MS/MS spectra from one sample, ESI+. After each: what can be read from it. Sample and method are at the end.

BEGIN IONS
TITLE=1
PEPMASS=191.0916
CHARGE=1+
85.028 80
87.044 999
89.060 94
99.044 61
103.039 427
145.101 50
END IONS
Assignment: Composition C8H15O5+; not identified further. Estimated probability 0.98. Retention 1.5 min.
Annotated peaks: 85.028 C4H5O2+; 87.044 C4H7O2+; 89.060 C4H9O2+; 99.044 C5H7O2+ (C3H8O3 lost); 103.039 C4H7O3+ (C4H8O2 lost)

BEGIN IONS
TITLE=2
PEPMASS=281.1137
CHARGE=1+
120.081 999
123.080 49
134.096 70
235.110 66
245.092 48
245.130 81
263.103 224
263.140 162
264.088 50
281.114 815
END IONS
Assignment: C13H17N2O5+; most likely C13H16N2O5 as [M+H]+. No structure assigned. Estimated probability 0.85. Retention 1.5 min.
Annotated peaks: 120.081 C8H10N+; 123.080 C8H11O+; 134.096 C9H12N+; 245.092 C13H13N2O3+ (2 H2O lost); 263.103 C13H15N2O4+ (H2O lost); 264.088 C13H14NO5+ (NH3 lost); 281.114 precursor

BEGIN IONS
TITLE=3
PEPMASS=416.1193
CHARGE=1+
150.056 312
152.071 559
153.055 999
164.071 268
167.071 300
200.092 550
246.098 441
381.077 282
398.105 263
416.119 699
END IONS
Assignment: Level 4: C17H22NO11+. Retention 1.5 min.
Annotated peaks: 150.056 C8H8NO2+; 152.071 C8H10NO2+; 153.055 C8H9O3+; 164.071 C9H10NO2+; 167.071 C9H11O3+; 200.092 C9H14NO4+; 246.098 C10H16NO6+; 416.119 precursor

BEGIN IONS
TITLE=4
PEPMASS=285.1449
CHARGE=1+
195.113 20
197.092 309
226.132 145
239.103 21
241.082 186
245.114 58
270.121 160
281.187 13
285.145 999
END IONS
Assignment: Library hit: Palythene; C13H20N2O5; [M+H]+; CC=CNC1=C(OC)C(=NCC(=O)O)CC(O)(CO)C1. The spectrum does not separate it from CCC=NC1=C(OC)C(=NCC(=O)O)CC(O)(CO)C1. Retention 1.5 min.
Annotated peaks: 195.113 C10H15N2O2+ (C3H6O3 lost); 197.092 C9H13N2O3+ (C4H8O2 lost); 226.132 C11H18N2O3+•; 239.103 C11H15N2O4+ (C2H6O lost); 241.082 C10H13N2O5+ (C3H8 lost); 270.121 C12H18N2O5+•; 285.145 precursor

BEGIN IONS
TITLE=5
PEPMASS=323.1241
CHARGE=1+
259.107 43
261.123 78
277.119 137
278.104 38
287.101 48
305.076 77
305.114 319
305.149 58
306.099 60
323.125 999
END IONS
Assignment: Composition C15H19N2O6+; not identified further. Estimated probability 1.00. Retention 1.6 min.
Annotated peaks: 261.123 C14H17N2O3+ (CH2O3 lost); 277.119 C14H17N2O4+ (CH2O2 lost); 278.104 C14H16NO5+ (CH3NO lost); 305.114 C15H17N2O5+ (H2O lost); 323.125 precursor

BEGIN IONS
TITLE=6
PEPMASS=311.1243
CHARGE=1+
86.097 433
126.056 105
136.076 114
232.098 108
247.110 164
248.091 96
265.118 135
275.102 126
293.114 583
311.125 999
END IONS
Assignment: C14H19N2O6+; most likely C14H18N2O6 as [M+H]+. No structure assigned. Estimated probability 0.83. Retention 1.6 min.
Annotated peaks: 86.097 C5H12N+; 126.056 C6H8NO2+; 136.076 C8H10NO+; 232.098 C13H14NO3+ (CH5NO3 lost); 248.091 C13H14NO4+ (CH5NO2 lost); 275.102 C14H15N2O4+ (2 H2O lost); 293.114 C14H17N2O5+ (H2O lost); 311.125 precursor

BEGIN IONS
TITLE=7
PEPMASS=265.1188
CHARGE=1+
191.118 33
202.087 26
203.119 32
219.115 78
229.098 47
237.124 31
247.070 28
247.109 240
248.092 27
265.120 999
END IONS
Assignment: Composition C13H17N2O4+; not identified further. Estimated probability 1.00. Retention 1.6 min.
Annotated peaks: 191.118 C11H15N2O+ (C2H2O3 lost); 202.087 C12H12NO2+ (CH5NO2 lost); 203.119 C12H15N2O+ (CH2O3 lost); 229.098 C13H13N2O2+ (2 H2O lost); 237.124 C12H17N2O3+ (CO lost); 247.109 C13H15N2O3+ (H2O lost); 248.092 C13H14NO4+ (NH3 lost); 265.120 precursor

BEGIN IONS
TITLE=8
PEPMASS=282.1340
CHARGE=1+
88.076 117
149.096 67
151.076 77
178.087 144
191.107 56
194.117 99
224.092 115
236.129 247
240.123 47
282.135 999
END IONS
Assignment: C14H20NO5+; most likely C14H19NO5 as [M+H]+. No structure assigned. Estimated probability 0.94. Retention 1.7 min.
Annotated peaks: 88.076 C4H10NO+; 149.096 C10H13O+; 151.076 C9H11O2+; 178.087 C10H12NO2+; 191.107 C12H15O2+ (C2H5NO3 lost); 194.117 C11H16NO2+ (C3H4O3 lost); 224.092 C11H14NO4+ (C3H6O lost); 236.129 C13H18NO3+ (CH2O2 lost); 240.123 C12H18NO4+ (C2H2O lost); 282.135 precursor
Possible structures for C14H19NO5 [M+H]+ (probability): CC(=O)C=CC=C(C)C1CNC(C(=O)O)C1CC(=O)O (in silico), p=0.22; something else, p=0.78

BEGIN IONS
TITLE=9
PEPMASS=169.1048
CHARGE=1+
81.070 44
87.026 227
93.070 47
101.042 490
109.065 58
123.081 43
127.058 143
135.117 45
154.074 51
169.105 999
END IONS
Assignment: Composition C10H17S+; not identified further. Estimated probability 1.00. Retention 1.7 min.
Annotated peaks: 81.070 C6H9+ (C4H8S lost); 87.026 C4H7S+ (C6H10 lost); 93.070 C7H9+ (C3H8S lost); 101.042 C5H9S+ (C5H8 lost); 127.058 C7H11S+ (C3H6 lost); 135.117 C10H15+ (H2S lost); 169.105 precursor

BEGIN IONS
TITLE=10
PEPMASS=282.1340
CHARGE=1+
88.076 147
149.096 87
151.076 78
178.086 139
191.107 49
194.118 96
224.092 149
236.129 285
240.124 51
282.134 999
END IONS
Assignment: C14H20NO5+; most likely C14H19NO5 as [M+H]+. No structure assigned. Estimated probability 0.93. Retention 1.8 min.
Annotated peaks: 88.076 C4H10NO+; 149.096 C10H13O+; 151.076 C9H11O2+; 178.086 C10H12NO2+; 191.107 C12H15O2+ (C2H5NO3 lost); 194.118 C11H16NO2+ (C3H4O3 lost); 224.092 C11H14NO4+ (C3H6O lost); 236.129 C13H18NO3+ (CH2O2 lost); 240.124 C12H18NO4+ (C2H2O lost); 282.134 precursor
Possible structures for C14H19NO5 [M+H]+ (probability): CC(=O)C=CC=C(C)C1CNC(C(=O)O)C1CC(=O)O (in silico), p=0.22; something else, p=0.78

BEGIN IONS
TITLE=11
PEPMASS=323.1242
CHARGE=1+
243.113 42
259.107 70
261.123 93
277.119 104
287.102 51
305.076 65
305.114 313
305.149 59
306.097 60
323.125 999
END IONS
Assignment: Composition C15H19N2O6+; not identified further. Estimated probability 0.99. Retention 1.8 min.
Annotated peaks: 243.113 C14H15N2O2+ (CH4O4 lost); 261.123 C14H17N2O3+ (CH2O3 lost); 277.119 C14H17N2O4+ (CH2O2 lost); 305.114 C15H17N2O5+ (H2O lost); 306.097 C15H16NO6+ (NH3 lost); 323.125 precursor

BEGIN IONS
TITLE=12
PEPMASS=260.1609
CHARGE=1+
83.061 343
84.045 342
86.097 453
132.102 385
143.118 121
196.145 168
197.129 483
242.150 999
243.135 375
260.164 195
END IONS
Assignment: C11H22N3O4+; most likely C11H21N3O4 as [M+H]+. No structure assigned. Estimated probability 0.99. Retention 1.8 min.
Annotated peaks: 83.061 C4H7N2+; 84.045 C4H6NO+; 86.097 C5H12N+; 132.102 C6H14NO2+; 143.118 C7H15N2O+; 196.145 C10H18N3O+ (CH2O2 + H2O lost); 197.129 C10H17N2O2+ (CH5NO2 lost); 242.150 C11H20N3O3+ (H2O lost); 243.135 C11H19N2O4+ (NH3 lost)
Possible structures for C11H21N3O4 [M+H]+ (probability): Gln-Ile, CCC(C)C(NC(=O)C(N)CCC(N)=O)C(=O)O, p=0.10; Gln-Leu, CC(C)CC(NC(=O)C(N)CCC(N)=O)C(=O)O, p=0.06; something else, p=0.84

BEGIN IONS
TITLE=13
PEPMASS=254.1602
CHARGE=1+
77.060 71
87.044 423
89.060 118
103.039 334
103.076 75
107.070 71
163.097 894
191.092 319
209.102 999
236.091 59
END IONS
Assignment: C10H24NO6+; most likely C10H20O6 as [M+NH4]+. No structure assigned. Estimated probability 0.96. Retention 1.9 min.
Annotated peaks: 77.060 C3H9O2+; 87.044 C4H7O2+; 89.060 C4H9O2+; 103.039 C4H7O3+; 103.076 C5H11O2+; 107.070 C4H11O3+; 163.097 C7H15O4+ (C3H9NO2 lost); 191.092 C8H15O5+ (C2H9NO lost); 209.102 C8H17O6+ (C2H7N lost)
Possible structures for C10H20O6 [M+NH4]+ (probability): ethyl 2-[2-[2-(2-hydroxyethoxy)ethoxy]ethoxy]acetate, CCOC(=O)COCCOCCOCCO, p=0.23; something else, p=0.77

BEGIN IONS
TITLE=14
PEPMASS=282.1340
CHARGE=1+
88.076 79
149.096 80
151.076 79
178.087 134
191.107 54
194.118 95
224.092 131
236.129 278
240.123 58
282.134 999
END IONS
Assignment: C14H20NO5+; most likely C14H19NO5 as [M+H]+. No structure assigned. Estimated probability 0.94. Retention 1.9 min.
Annotated peaks: 88.076 C4H10NO+; 149.096 C10H13O+; 151.076 C9H11O2+; 178.087 C10H12NO2+; 191.107 C12H15O2+ (C2H5NO3 lost); 194.118 C11H16NO2+ (C3H4O3 lost); 224.092 C11H14NO4+ (C3H6O lost); 236.129 C13H18NO3+ (CH2O2 lost); 240.123 C12H18NO4+ (C2H2O lost); 282.134 precursor
Possible structures for C14H19NO5 [M+H]+ (probability): CC(=O)C=CC=C(C)C1CNC(C(=O)O)C1CC(=O)O (in silico), p=0.22; something else, p=0.78

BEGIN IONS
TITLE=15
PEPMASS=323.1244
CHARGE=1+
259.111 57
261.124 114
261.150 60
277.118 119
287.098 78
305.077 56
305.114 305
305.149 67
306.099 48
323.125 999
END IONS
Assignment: Composition C15H19N2O6+; not identified further. Estimated probability 0.99. Retention 1.9 min.
Annotated peaks: 261.124 C14H17N2O3+ (CH2O3 lost); 277.118 C14H17N2O4+ (CH2O2 lost); 305.114 C15H17N2O5+ (H2O lost); 323.125 precursor

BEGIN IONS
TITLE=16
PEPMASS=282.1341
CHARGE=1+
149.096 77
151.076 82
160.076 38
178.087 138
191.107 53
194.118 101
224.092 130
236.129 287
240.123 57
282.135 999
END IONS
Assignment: C14H20NO5+; most likely C14H19NO5 as [M+H]+. No structure assigned. Estimated probability 0.96. Retention 2.0 min.
Annotated peaks: 149.096 C10H13O+; 151.076 C9H11O2+; 160.076 C10H10NO+; 178.087 C10H12NO2+; 191.107 C12H15O2+ (C2H5NO3 lost); 194.118 C11H16NO2+ (C3H4O3 lost); 224.092 C11H14NO4+ (C3H6O lost); 236.129 C13H18NO3+ (CH2O2 lost); 240.123 C12H18NO4+ (C2H2O lost); 282.135 precursor
Possible structures for C14H19NO5 [M+H]+ (probability): CC(=O)C=CC=C(C)C1CNC(C(=O)O)C1CC(=O)O (in silico), p=0.22; something else, p=0.78

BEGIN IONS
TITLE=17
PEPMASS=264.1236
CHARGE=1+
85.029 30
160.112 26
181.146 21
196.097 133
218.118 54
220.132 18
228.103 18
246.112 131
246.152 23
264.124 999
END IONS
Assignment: C14H18NO4+; most likely C14H17NO4 as [M+H]+. No structure assigned. Estimated probability 0.71. Retention 2.0 min.
Annotated peaks: 85.029 C4H5O2+; 160.112 C11H14N+; 196.097 C10H14NO3+ (C4H4O lost); 218.118 C13H16NO2+ (CH2O2 lost); 228.103 C14H14NO2+ (2 H2O lost); 246.112 C14H16NO3+ (H2O lost); 264.124 precursor

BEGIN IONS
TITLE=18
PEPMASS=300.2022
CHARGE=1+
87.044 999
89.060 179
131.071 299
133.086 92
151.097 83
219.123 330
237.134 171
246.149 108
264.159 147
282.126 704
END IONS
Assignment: C12H30NO7+; most likely C12H26O7 as [M+NH4]+. No structure assigned. Estimated probability 0.94. Retention 2.0 min.
Annotated peaks: 87.044 C4H7O2+; 89.060 C4H9O2+; 131.071 C6H11O3+; 151.097 C6H15O4+; 219.123 C10H19O5+ (C2H11NO2 lost); 237.134 C10H21O6+ (C2H9NO lost)

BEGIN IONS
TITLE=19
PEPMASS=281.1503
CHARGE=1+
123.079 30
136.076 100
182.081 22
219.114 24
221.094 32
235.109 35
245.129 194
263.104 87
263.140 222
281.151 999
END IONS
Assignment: Composition C14H21N2O4+; not identified further. Estimated probability 0.95. Retention 2.0 min.
Annotated peaks: 136.076 C8H10NO+; 182.081 C9H12NO3+ (C5H9NO lost); 219.114 C12H15N2O2+ (C2H6O2 lost); 235.109 C12H15N2O3+ (C2H6O lost); 245.129 C14H17N2O2+ (2 H2O lost); 263.140 C14H19N2O3+ (H2O lost); 281.151 precursor

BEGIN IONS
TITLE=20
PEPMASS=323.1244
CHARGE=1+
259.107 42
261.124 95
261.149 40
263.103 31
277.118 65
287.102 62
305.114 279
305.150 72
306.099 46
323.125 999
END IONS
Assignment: Composition C15H19N2O6+; not identified further. Estimated probability 0.99. Retention 2.0 min.
Annotated peaks: 261.124 C14H17N2O3+ (CH2O3 lost); 263.103 C13H15N2O4+ (C2H4O2 lost); 277.118 C14H17N2O4+ (CH2O2 lost); 305.114 C15H17N2O5+ (H2O lost); 306.099 C15H16NO6+ (NH3 lost); 323.125 precursor

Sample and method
Source given for the study: environmental samples
Mass spectrometer: Q Exactive
Material: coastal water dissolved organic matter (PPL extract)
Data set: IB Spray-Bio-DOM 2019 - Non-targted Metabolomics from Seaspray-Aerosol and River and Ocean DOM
